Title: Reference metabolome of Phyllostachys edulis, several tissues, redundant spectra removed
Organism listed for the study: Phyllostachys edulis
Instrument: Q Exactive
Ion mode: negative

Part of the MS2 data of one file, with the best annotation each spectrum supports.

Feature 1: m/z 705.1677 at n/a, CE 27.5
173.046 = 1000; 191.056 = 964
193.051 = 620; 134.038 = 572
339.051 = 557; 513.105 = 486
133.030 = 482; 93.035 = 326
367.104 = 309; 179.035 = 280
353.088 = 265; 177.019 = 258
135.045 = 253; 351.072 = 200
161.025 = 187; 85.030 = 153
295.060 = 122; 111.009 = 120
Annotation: C32H33O18-; most likely C32H34O18 as [M-H]-. No structure assigned.
Candidates for C32H34O18 [M-H]-, with the chance of each: O=C(C=Cc1cc(O)c2c(c1)C(c1ccc(O)c(O)c1)C(C(=O)OC1CC(O)(C(=O)O)CC(O)C1O)O2)OC1CC(O)(C(=O)O)CC(O)C1O: 0.16 | O=C(C=Cc1ccc(O)c2c1C(C(=O)OC1CC(O)(C(=O)O)CC(O)C1O)C(c1ccc(O)c(O)c1)O2)OC1CC(O)(C(=O)O)CC(O)C1O: 0.06 | O=C(C=Cc1ccc(OC(=Cc2ccc(O)c(O)c2)C(=O)OC2CC(O)(C(=O)O)CC(O)C2O)c(O)c1)OC1CC(O)(C(=O)O)CC(O)C1O (in silico): 0.04 | something else: 0.74
Peaks: 85.030: C4H5O2- | 93.035: C6H5O- | 111.009: C5H3O3- | 133.030: C8H5O2- | 134.038: C8H6O2-• | 135.045: C8H7O2- | 161.025: C9H5O3- | 173.046: C7H9O5- | 177.019: C9H5O4- | 179.035: C9H7O4- | 191.056: C7H11O6- | 193.051: C10H9O4- | 339.051: C18H11O7- | 351.072: C16H15O9- | 353.088: C16H17O9- | 367.104: C17H19O9- | 513.105: C25H21O12-

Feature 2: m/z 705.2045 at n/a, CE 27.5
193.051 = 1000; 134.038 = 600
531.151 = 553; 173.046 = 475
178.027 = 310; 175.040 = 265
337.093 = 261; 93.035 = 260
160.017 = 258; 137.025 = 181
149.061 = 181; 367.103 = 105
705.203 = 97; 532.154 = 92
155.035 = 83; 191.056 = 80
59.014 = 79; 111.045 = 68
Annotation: C33H37O17-; most likely C33H38O17 as [M-H]-. No structure assigned.
Peaks: 59.014: C2H3O2- | 93.035: C6H5O- | 111.045: C6H7O2- | 134.038: C8H6O2-• | 137.025: C7H5O3- | 149.061: C9H9O2- | 155.035: C7H7O4- | 173.046: C7H9O5- | 175.040: C10H7O3- | 178.027: C9H6O4-• | 191.056: C7H11O6- | 193.051: C10H9O4- | 337.093: C16H17O8- | 367.103: C17H19O9- | 531.151: C26H27O12- | 705.203: C33H37O17- (precursor)

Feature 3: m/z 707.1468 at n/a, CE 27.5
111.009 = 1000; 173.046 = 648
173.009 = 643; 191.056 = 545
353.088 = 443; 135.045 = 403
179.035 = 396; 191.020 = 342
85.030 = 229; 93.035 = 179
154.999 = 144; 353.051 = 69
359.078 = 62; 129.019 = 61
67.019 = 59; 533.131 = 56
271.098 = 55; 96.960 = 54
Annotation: Ion formula probably C31H31O19-.
Peaks: 67.019: C4H3O- | 85.030: C4H5O2- | 93.035: C6H5O- | 111.009: C5H3O3- | 129.019: C5H5O4- | 135.045: C8H7O2- | 173.009: C6H5O6- | 173.046: C7H9O5- | 179.035: C9H7O4- | 191.020: C6H7O7- | 191.056: C7H11O6- | 271.098: C16H15O4- | 353.088: C16H17O9- | 359.078: C18H15O8- | 533.131: C25H25O13-

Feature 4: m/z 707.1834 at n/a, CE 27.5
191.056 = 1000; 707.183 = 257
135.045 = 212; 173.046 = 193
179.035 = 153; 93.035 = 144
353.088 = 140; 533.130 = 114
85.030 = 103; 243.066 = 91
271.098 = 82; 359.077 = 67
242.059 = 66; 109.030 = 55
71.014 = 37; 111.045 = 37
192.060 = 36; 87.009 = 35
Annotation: Formula only (level 4): ion C32H35O18-; adduct uncertain.
Peaks: 85.030: C4H5O2- | 93.035: C6H5O- | 109.030: C6H5O2- | 135.045: C8H7O2- | 173.046: C7H9O5- | 179.035: C9H7O4- | 191.056: C7H11O6- | 243.066: C14H11O4- | 271.098: C16H15O4- | 353.088: C16H17O9- | 359.077: C18H15O8- | 533.130: C25H25O13- | 707.183: C32H35O18- (precursor)

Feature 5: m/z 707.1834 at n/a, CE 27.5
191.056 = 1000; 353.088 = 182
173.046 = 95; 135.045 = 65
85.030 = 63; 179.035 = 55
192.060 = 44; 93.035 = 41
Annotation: The ion is C32H35O18-. Class: Organooxygen compounds.
Candidates for C16H18O9 [2M-H]-, with the chance of each: Chlorogenic Acid, O=C(C=Cc1ccc(O)c(O)c1)OC1CC(O)(C(=O)O)CC(O)C1O: 0.30 | something else: 0.70
Peaks: 85.030: C4H5O2- | 93.035: C6H5O- | 135.045: C8H7O2- | 173.046: C7H9O5- | 179.035: C9H7O4- | 191.056: C7H11O6- | 353.088: C16H17O9-

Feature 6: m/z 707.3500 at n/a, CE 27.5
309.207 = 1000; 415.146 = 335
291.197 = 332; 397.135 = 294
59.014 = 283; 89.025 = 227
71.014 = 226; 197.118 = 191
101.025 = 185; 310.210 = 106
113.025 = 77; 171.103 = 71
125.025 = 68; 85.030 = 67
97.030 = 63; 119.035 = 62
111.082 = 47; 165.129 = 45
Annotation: Ion formula probably C33H55O16-.
Peaks: 59.014: C2H3O2- | 71.014: C3H3O2- | 85.030: C4H5O2- | 89.025: C3H5O3- | 97.030: C5H5O2- | 101.025: C4H5O3- | 111.082: C7H11O- | 113.025: C5H5O3- | 119.035: C4H7O4- | 125.025: C6H5O3- | 165.129: C11H17O- | 171.103: C9H15O3- | 197.118: C11H17O3- | 291.197: C18H27O3- | 309.207: C18H29O4- | 397.135: C15H25O12- | 415.146: C15H27O13-

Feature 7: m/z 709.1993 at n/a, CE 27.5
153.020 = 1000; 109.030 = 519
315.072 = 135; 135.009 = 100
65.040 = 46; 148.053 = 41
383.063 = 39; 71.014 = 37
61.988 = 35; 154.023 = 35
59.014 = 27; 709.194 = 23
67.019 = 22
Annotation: C32H37O18-; most likely C32H38O18 as [M-H]-. No structure assigned.
Candidates for C32H38O18 [M-H]-, with the chance of each: CC(=O)OCC1OC(Oc2cccc(O)c2C(=O)OCc2ccccc2OC2OC(CO)C(O)C(O)C2O)C(OC(C)=O)C(OC(C)=O)C1O: 0.13 | something else: 0.87
Peaks: 65.040: C5H5- | 109.030: C6H5O2- | 153.020: C7H5O4- | 315.072: C13H15O9- | 709.194: C32H37O18- (precursor)

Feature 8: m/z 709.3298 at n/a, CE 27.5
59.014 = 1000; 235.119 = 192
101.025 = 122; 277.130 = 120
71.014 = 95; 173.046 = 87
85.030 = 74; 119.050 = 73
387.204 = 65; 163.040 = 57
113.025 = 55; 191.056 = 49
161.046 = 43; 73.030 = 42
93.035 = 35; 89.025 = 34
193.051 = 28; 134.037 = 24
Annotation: Ion formula probably C32H53O17-.
Peaks: 59.014: C2H3O2- | 71.014: C3H3O2- | 73.030: C3H5O2- | 85.030: C4H5O2- | 101.025: C4H5O3- | 113.025: C5H5O3- | 119.050: C8H7O- | 161.046: C6H9O5- | 163.040: C9H7O3- | 173.046: C7H9O5- | 191.056: C7H11O6- | 235.119: C10H19O6- | 277.130: C12H21O7- | 387.204: C19H31O8-

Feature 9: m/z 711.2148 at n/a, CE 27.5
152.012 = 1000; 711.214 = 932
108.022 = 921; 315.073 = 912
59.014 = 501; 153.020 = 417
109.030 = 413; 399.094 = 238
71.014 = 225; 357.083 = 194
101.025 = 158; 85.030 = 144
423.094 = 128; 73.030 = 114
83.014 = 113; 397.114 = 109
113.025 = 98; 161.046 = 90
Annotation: Formula only (level 4): C32H40O18, [M-H]-.
Peaks: 59.014: C2H3O2- | 71.014: C3H3O2- | 73.030: C3H5O2- | 83.014: C4H3O2- | 85.030: C4H5O2- | 101.025: C4H5O3- | 108.022: C6H4O2-• | 109.030: C6H5O2- | 113.025: C5H5O3- | 152.012: C7H4O4-• | 153.020: C7H5O4- | 161.046: C6H9O5- | 315.073: C13H15O9- | 357.083: C15H17O10- | 397.114: C18H21O10- | 399.094: C17H19O11- | 423.094: C19H19O11- | 711.214: C32H39O18- (precursor)

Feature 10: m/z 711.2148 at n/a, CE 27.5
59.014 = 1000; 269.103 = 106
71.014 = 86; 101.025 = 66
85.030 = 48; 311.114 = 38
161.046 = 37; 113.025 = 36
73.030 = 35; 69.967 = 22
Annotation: C32H39O18-; most likely C31H38O16 as [M+HCOO]-. No structure assigned.
Peaks: 59.014: C2H3O2- | 71.014: C3H3O2- | 85.030: C4H5O2- | 101.025: C4H5O3- | 269.103: C13H17O6-

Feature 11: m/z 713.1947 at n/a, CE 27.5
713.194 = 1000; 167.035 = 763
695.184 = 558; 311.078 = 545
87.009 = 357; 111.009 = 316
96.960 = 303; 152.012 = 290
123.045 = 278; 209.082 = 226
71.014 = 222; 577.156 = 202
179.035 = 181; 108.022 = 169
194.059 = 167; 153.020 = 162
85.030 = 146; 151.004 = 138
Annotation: Ion formula probably C31H37O19-.
Peaks: 71.014: C3H3O2- | 85.030: C4H5O2- | 87.009: C3H3O3- | 108.022: C6H4O2-• | 111.009: C5H3O3- | 123.045: C7H7O2- | 152.012: C7H4O4-• | 153.020: C7H5O4- | 167.035: C8H7O4- | 179.035: C9H7O4- | 194.059: C10H10O4-• | 209.082: C11H13O4- | 311.078: C14H15O8- | 577.156: C27H29O14- | 695.184: C31H35O18- (loss of H2O) | 713.194: C31H37O19- (precursor)

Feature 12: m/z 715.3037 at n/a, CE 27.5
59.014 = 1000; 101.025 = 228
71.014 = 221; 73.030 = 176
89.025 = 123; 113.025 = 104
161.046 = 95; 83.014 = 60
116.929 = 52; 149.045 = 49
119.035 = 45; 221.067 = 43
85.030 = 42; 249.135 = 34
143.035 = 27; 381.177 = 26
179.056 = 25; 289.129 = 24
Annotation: Ion formula probably C30H51O19-.
Peaks: 59.014: C2H3O2- | 71.014: C3H3O2- | 73.030: C3H5O2- | 83.014: C4H3O2- | 85.030: C4H5O2- | 89.025: C3H5O3- | 101.025: C4H5O3- | 113.025: C5H5O3- | 119.035: C4H7O4- | 149.045: C5H9O5- | 161.046: C6H9O5- | 221.067: C8H13O7-

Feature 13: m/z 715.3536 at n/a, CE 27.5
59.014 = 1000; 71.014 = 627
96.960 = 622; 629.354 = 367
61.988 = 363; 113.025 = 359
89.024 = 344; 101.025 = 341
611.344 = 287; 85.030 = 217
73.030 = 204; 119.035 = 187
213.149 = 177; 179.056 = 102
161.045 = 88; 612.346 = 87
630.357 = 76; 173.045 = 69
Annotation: The ion is C35H55O15-.
Peaks: 59.014: C2H3O2- | 71.014: C3H3O2- | 73.030: C3H5O2- | 85.030: C4H5O2- | 89.024: C3H5O3- | 101.025: C4H5O3- | 113.025: C5H5O3- | 119.035: C4H7O4- | 161.045: C6H9O5- | 173.045: C7H9O5- | 179.056: C6H11O6- | 213.149: C12H21O3- | 611.344: C32H51O11- | 629.354: C32H53O12- (loss of C3H2O3)

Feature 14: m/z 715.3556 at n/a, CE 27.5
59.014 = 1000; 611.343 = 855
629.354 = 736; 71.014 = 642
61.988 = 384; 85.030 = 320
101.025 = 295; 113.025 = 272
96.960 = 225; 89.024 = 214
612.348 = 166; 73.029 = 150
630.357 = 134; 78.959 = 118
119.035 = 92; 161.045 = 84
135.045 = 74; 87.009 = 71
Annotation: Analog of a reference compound (C=C1C(OC2OC(CO)C(O)C(O)C2O)CC2C(C)(C)C(O)CCC2(C)C1CCC(C)=CCOC(=O)CC(=O)O); mass difference +146.0579, +C6H10O4. Likely C35H56O15, observed as [M-H]-. The scaffold is a hypothesis.
Peaks: 59.014: C2H3O2- | 71.014: C3H3O2- | 73.029: C3H5O2- | 85.030: C4H5O2- | 87.009: C3H3O3- | 89.024: C3H5O3- | 101.025: C4H5O3- | 113.025: C5H5O3- | 119.035: C4H7O4- | 161.045: C6H9O5- | 611.343: C32H51O11- | 629.354: C32H53O12- (loss of C3H2O3)

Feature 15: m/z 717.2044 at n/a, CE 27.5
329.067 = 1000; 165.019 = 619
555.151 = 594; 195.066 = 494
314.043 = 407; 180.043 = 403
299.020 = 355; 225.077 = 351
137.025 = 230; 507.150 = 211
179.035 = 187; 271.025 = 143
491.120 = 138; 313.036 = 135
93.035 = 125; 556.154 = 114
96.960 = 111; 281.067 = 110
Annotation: Ion formula probably C34H37O17-.
Peaks: 93.035: C6H5O- | 137.025: C7H5O3- | 165.019: C8H5O4- | 179.035: C9H7O4- | 180.043: C9H8O4-• | 195.066: C10H11O4- | 225.077: C11H13O5- | 281.067: C13H13O7- | 313.036: C16H9O7- | 314.043: C16H10O7-• | 329.067: C17H13O7- | 491.120: C23H23O12- | 507.150: C24H27O12- | 555.151: C28H27O12-

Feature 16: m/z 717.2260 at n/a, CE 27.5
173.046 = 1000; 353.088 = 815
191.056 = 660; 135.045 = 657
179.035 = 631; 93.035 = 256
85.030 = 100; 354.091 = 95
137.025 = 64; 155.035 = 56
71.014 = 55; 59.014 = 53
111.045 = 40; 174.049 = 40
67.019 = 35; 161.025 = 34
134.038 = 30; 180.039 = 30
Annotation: Ion formula probably C31H41O19-.
Peaks: 59.014: C2H3O2- | 71.014: C3H3O2- | 85.030: C4H5O2- | 93.035: C6H5O- | 111.045: C6H7O2- | 135.045: C8H7O2- | 137.025: C7H5O3- | 155.035: C7H7O4- | 173.046: C7H9O5- | 179.035: C9H7O4- | 191.056: C7H11O6- | 353.088: C16H17O9-

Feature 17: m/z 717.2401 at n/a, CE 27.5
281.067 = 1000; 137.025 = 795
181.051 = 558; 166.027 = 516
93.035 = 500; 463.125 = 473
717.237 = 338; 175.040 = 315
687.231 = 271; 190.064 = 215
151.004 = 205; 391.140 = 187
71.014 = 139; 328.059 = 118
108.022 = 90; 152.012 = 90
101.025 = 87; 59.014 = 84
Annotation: C35H41O16-; most likely C35H42O16 as [M-H]-. No structure assigned.
Peaks: 59.014: C2H3O2- | 71.014: C3H3O2- | 93.035: C6H5O- | 101.025: C4H5O3- | 137.025: C7H5O3- | 166.027: C8H6O4-• | 175.040: C10H7O3- | 181.051: C9H9O4- | 190.064: C11H10O3-• | 281.067: C13H13O7- | 328.059: C17H12O7-• | 391.140: C20H23O8- | 463.125: C22H23O11- | 687.231: C34H39O15- (loss of CH2O) | 717.237: C35H41O16- (precursor)

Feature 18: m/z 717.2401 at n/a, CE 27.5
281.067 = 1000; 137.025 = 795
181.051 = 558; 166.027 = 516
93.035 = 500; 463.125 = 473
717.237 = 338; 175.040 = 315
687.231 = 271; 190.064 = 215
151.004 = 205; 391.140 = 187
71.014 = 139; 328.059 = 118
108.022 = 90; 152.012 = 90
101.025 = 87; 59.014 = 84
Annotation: C35H41O16-; most likely C35H42O16 as [M-H]-. No structure assigned. Class: Lignan glycosides.
Peaks: 59.014: C2H3O2- | 71.014: C3H3O2- | 93.035: C6H5O- | 101.025: C4H5O3- | 137.025: C7H5O3- | 166.027: C8H6O4-• | 175.040: C10H7O3- | 181.051: C9H9O4- | 190.064: C11H10O3-• | 281.067: C13H13O7- | 328.059: C17H12O7-• | 391.140: C20H23O8- | 463.125: C22H23O11- | 687.231: C34H39O15- (loss of CH2O) | 717.237: C35H41O16- (precursor)

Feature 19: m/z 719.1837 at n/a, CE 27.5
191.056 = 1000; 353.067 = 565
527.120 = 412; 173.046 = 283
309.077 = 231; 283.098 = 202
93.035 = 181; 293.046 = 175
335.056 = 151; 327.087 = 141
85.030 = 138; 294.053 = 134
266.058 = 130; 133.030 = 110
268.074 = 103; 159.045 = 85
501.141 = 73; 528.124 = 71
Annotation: C33H35O18-; most likely C33H36O18 as [M-H]-. No structure assigned.
Peaks: 85.030: C4H5O2- | 93.035: C6H5O- | 133.030: C8H5O2- | 159.045: C10H7O2- | 173.046: C7H9O5- | 191.056: C7H11O6- | 266.058: C16H10O4-• | 268.074: C16H12O4-• | 283.098: C17H15O4- | 293.046: C17H9O5- | 294.053: C17H10O5-• | 309.077: C18H13O5- | 327.087: C18H15O6- | 335.056: C19H11O6- | 353.067: C19H13O7- | 501.141: C25H25O11- | 527.120: C26H23O12-

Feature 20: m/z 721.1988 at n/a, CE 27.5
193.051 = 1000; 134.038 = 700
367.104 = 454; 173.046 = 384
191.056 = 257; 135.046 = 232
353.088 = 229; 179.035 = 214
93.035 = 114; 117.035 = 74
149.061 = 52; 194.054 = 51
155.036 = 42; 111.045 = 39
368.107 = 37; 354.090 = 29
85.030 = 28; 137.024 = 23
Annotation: The ion is C33H37O18-. Class: Organooxygen compounds.
Peaks: 93.035: C6H5O- | 117.035: C8H5O- | 134.038: C8H6O2-• | 135.046: C8H7O2- | 149.061: C9H9O2- | 155.036: C7H7O4- | 173.046: C7H9O5- | 179.035: C9H7O4- | 191.056: C7H11O6- | 193.051: C10H9O4- | 353.088: C16H17O9- | 367.104: C17H19O9-

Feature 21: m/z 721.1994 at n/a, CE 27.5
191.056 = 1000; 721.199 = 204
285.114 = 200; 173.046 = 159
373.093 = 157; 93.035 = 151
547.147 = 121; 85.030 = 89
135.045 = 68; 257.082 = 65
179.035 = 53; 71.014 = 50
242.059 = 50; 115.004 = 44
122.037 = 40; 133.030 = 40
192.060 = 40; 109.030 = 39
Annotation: C33H37O18-; most likely C33H38O18 as [M-H]-. No structure assigned.
Peaks: 71.014: C3H3O2- | 85.030: C4H5O2- | 93.035: C6H5O- | 115.004: C4H3O4- | 133.030: C8H5O2- | 135.045: C8H7O2- | 173.046: C7H9O5- | 179.035: C9H7O4- | 191.056: C7H11O6- | 257.082: C15H13O4- | 285.114: C17H17O4- | 373.093: C19H17O8- | 547.147: C26H27O13- | 721.199: C33H37O18- (precursor)

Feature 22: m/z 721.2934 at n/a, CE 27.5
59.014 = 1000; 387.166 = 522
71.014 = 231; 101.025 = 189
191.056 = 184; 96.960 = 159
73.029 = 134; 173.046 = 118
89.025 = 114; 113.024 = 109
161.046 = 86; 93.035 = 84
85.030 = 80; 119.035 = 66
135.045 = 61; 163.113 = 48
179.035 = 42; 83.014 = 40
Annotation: Ion formula probably C32H49O18-.
Peaks: 59.014: C2H3O2- | 71.014: C3H3O2- | 73.029: C3H5O2- | 83.014: C4H3O2- | 85.030: C4H5O2- | 89.025: C3H5O3- | 93.035: C6H5O- | 101.025: C4H5O3- | 113.024: C5H5O3- | 119.035: C4H7O4- | 135.045: C8H7O2- | 161.046: C6H9O5- | 163.113: C11H15O- | 173.046: C7H9O5- | 179.035: C9H7O4- | 191.056: C7H11O6- | 387.166: C18H27O9-

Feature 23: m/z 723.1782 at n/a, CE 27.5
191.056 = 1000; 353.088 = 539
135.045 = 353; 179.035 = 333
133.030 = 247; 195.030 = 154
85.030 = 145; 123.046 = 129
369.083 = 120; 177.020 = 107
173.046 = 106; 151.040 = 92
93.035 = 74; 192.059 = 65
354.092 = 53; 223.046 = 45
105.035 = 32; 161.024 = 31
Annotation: Ion formula probably C32H35O19-.
Peaks: 85.030: C4H5O2- | 93.035: C6H5O- | 123.046: C7H7O2- | 133.030: C8H5O2- | 135.045: C8H7O2- | 151.040: C8H7O3- | 173.046: C7H9O5- | 177.020: C9H5O4- | 179.035: C9H7O4- | 191.056: C7H11O6- | 195.030: C9H7O5- | 223.046: C7H11O8- | 353.088: C16H17O9- | 369.083: C16H17O10-

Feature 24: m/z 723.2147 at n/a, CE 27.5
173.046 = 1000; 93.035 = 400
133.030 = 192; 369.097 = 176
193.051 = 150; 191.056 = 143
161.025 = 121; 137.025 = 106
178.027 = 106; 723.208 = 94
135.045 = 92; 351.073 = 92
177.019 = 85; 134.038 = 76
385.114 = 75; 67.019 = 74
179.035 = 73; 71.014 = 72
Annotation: C33H39O18-; most likely C33H40O18 as [M-H]-. No structure assigned.
Peaks: 67.019: C4H3O- | 71.014: C3H3O2- | 93.035: C6H5O- | 133.030: C8H5O2- | 135.045: C8H7O2- | 137.025: C7H5O3- | 161.025: C9H5O3- | 173.046: C7H9O5- | 177.019: C9H5O4- | 178.027: C9H6O4-• | 179.035: C9H7O4- | 191.056: C7H11O6- | 193.051: C10H9O4- | 351.073: C16H15O9- | 385.114: C17H21O10- | 723.208: C33H39O18- (precursor)

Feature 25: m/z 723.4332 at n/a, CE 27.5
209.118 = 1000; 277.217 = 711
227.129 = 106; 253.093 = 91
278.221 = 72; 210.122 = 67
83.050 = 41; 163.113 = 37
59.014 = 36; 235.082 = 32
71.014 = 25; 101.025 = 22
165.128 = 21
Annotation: Precursor ion composition C39H63O12-; no structure assigned.
Peaks: 83.050: C5H7O- | 209.118: C12H17O3- | 227.129: C12H19O4- | 253.093: C9H17O8- | 277.217: C18H29O2-

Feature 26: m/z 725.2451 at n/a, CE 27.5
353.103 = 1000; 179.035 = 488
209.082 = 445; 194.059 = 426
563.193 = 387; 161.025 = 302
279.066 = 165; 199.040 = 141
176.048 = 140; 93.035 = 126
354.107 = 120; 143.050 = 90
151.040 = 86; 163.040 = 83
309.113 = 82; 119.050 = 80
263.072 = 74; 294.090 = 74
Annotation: C37H41O15-; most likely C37H42O15 as [M-H]-. No structure assigned.
Peaks: 93.035: C6H5O- | 119.050: C8H7O- | 143.050: C10H7O- | 151.040: C8H7O3- | 161.025: C9H5O3- | 163.040: C9H7O3- | 176.048: C10H8O3-• | 179.035: C9H7O4- | 194.059: C10H10O4-• | 199.040: C12H7O3- | 209.082: C11H13O4- | 263.072: C17H11O3- | 279.066: C17H11O4- | 309.113: C19H17O4- | 353.103: C20H17O6- | 563.193: C31H31O10-

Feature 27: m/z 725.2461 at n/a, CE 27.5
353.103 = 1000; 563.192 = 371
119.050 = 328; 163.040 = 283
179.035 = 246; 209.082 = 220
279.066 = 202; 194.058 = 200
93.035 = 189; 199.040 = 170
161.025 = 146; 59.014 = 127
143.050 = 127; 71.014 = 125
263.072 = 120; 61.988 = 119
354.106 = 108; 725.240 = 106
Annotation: The ion is C37H41O15-.
Peaks: 59.014: C2H3O2- | 71.014: C3H3O2- | 93.035: C6H5O- | 119.050: C8H7O- | 143.050: C10H7O- | 161.025: C9H5O3- | 163.040: C9H7O3- | 179.035: C9H7O4- | 194.058: C10H10O4-• | 199.040: C12H7O3- | 209.082: C11H13O4- | 263.072: C17H11O3- | 279.066: C17H11O4- | 353.103: C20H17O6- | 563.192: C31H31O10- | 725.240: C37H41O15- (precursor)

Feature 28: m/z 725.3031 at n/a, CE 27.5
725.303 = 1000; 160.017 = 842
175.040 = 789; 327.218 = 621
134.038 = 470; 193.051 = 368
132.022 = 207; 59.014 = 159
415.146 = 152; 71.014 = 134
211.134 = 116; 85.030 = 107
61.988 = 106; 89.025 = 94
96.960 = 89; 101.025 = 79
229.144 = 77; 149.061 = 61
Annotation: Ion formula probably C35H49O16-.
Peaks: 59.014: C2H3O2- | 71.014: C3H3O2- | 85.030: C4H5O2- | 89.025: C3H5O3- | 101.025: C4H5O3- | 134.038: C8H6O2-• | 149.061: C9H9O2- | 175.040: C10H7O3- | 193.051: C10H9O4- | 211.134: C12H19O3- | 229.144: C12H21O4- | 327.218: C18H31O5- | 415.146: C15H27O13- | 725.303: C35H49O16- (precursor)

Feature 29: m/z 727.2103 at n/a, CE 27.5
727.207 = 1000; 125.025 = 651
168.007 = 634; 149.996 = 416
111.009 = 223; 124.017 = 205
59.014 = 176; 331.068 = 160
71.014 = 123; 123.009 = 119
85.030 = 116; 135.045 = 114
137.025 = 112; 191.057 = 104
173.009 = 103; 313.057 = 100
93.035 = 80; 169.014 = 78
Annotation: Formula only (level 4): C32H40O19, [M-H]-.
Peaks: 59.014: C2H3O2- | 71.014: C3H3O2- | 85.030: C4H5O2- | 93.035: C6H5O- | 111.009: C5H3O3- | 124.017: C6H4O3-• | 125.025: C6H5O3- | 135.045: C8H7O2- | 137.025: C7H5O3- | 168.007: C7H4O5-• | 169.014: C7H5O5- | 173.009: C6H5O6- | 191.057: C7H11O6- | 313.057: C13H13O9- | 331.068: C13H15O10- | 727.207: C32H39O19- (precursor)
